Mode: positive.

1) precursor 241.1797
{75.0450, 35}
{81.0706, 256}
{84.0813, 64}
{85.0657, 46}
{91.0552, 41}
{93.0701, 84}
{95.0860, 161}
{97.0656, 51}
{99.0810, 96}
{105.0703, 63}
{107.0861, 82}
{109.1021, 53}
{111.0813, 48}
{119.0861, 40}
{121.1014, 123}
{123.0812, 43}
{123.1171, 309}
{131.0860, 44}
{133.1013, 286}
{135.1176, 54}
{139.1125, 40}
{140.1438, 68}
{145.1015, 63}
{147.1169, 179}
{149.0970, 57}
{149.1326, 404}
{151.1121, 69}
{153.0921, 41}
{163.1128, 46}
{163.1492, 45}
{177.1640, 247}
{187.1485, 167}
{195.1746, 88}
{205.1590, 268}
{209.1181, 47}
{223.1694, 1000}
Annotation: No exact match. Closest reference: FA 18:2;O ([M+H]+ 297.2424), shifted by -56.0626 (-C4H8). Formula C14H24O3, [M+H]+. Probably C4H8 fewer (shorter chain); the site is not known. Treat the relationship as a lead only. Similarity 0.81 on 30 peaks. It comes off at 506 s.
Annotated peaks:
  223.1694 C14H23O2+ loss of H2O
  205.1590 C14H21O+ loss of 2 H2O
  195.1746 C13H23O+ loss of CH2O2
  187.1485 C14H19+ loss of 3 H2O
  177.1640 C13H21+ loss of CH2O2 + H2O
  163.1492 C12H19+ loss of C2H6O3
  163.1128 C11H15O+ loss of C3H10O2
  153.0921 C9H13O2+ loss of C5H12O
  151.1121 C10H15O+ loss of C4H10O2
  149.1326 C11H17+ loss of C3H8O3
  147.1169 C11H15+ loss of C3H10O3
  145.1015 C11H13+ loss of C3H12O3
  139.1125 C9H15O+
  135.1176 C10H15+
  131.0860 C10H11+
  123.1171 C9H15+
  123.0812 C8H11O+
  121.1014 C9H13+
  119.0861 C9H11+
  111.0813 C7H11O+
  109.1021 C8H13+
  107.0861 C8H11+
  105.0703 C8H9+
  99.0810 C6H11O+
  97.0656 C6H9O+
  95.0860 C7H11+
  93.0701 C7H9+
  91.0552 C7H7+
  81.0706 C6H9+

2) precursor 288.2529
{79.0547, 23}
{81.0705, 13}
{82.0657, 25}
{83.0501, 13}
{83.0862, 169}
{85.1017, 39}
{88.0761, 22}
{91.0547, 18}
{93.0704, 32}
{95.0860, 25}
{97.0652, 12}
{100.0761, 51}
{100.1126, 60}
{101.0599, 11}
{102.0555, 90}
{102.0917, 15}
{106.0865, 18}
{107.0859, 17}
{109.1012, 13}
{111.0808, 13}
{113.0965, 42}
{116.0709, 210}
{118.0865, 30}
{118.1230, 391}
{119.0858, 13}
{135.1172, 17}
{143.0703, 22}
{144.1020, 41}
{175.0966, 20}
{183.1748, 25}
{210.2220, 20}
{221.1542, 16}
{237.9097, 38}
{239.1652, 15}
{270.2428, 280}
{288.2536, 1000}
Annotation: Likely formula C16H33NO3 ([M+H]+, ion C16H34NO3+). It comes off at 510 s.
Annotated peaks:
  288.2536 C16H34NO3+ (precursor)
  270.2428 C16H32NO2+ loss of H2O
  210.2220 C14H28N+ loss of C2H6O3
  183.1748 C12H23O+
  144.1020 C7H14NO2+
  143.0703 C7H11O3+
  135.1172 C10H15+
  118.1230 C6H16NO+
  118.0865 C5H12NO2+
  116.0709 C5H10NO2+
  113.0965 C7H13O+
  107.0859 C8H11+
  106.0865 C4H12NO2+
  102.0555 C4H8NO2+
  100.1126 C6H14N+
  100.0761 C5H10NO+
  95.0860 C7H11+
  93.0704 C7H9+
  91.0547 C7H7+
  88.0761 C4H10NO+
  85.1017 C6H13+
  83.0862 C6H11+
  82.0657 C5H8N+
  79.0547 C6H7+

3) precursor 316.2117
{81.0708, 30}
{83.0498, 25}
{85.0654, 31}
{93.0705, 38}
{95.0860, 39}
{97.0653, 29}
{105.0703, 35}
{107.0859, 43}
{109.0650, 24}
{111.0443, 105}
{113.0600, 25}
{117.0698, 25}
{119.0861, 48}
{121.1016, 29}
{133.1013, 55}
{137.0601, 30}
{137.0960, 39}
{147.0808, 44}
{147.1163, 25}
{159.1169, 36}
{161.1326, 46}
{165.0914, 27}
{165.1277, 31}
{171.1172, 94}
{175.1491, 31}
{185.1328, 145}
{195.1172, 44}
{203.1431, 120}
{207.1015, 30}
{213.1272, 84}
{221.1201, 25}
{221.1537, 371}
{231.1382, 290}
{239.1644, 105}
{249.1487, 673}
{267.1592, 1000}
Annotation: Composition C16H30NO5+; not identified further. It comes off at 512 s.
Annotated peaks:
  267.1592 C15H23O4+ loss of CH7NO
  249.1487 C15H21O3+ loss of CH9NO2
  239.1644 C14H23O3+ loss of C2H7NO2
  231.1382 C15H19O2+ loss of CH11NO3
  221.1537 C14H21O2+ loss of C2H9NO3
  213.1272 C15H17O+
  203.1431 C14H19O+
  185.1328 C14H17+
  171.1172 C13H15+
  161.1326 C12H17+
  147.0808 C10H11O+
  133.1013 C10H13+
  119.0861 C9H11+
  111.0443 C6H7O2+
  107.0859 C8H11+

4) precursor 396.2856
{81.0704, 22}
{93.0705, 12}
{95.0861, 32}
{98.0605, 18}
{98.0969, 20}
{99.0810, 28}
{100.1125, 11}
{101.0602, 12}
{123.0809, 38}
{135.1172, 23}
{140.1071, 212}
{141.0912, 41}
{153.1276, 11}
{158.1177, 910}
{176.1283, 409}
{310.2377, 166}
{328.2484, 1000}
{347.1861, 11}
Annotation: Composition C21H38N3O4+; not identified further. It comes off at 514 s.
Annotated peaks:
  328.2484 C18H34NO4+ loss of C3H4N2
  310.2377 C18H32NO3+ loss of C3H6N2O
  176.1283 C8H18NO3+
  158.1177 C8H16NO2+
  141.0912 C8H13O2+
  140.1071 C8H14NO+

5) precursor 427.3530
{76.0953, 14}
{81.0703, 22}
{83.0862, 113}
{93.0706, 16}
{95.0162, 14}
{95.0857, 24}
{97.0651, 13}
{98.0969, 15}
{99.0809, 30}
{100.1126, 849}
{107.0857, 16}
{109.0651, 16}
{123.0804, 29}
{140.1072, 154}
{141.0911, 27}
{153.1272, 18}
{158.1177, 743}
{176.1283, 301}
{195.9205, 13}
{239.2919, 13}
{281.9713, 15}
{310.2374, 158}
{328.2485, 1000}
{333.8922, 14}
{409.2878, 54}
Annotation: Composition C24H47N2O4+; not identified further. It comes off at 515 s.
Annotated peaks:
  328.2485 C18H34NO4+ loss of C6H13N
  310.2374 C18H32NO3+
  176.1283 C8H18NO3+
  158.1177 C8H16NO2+
  140.1072 C8H14NO+
  100.1126 C6H14N+
  83.0862 C6H11+

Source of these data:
Mass spectrometer: Q Exactive
Run type: pooled QC
Method: basic mobile phase
Study: 2D-DOM I
Keywords: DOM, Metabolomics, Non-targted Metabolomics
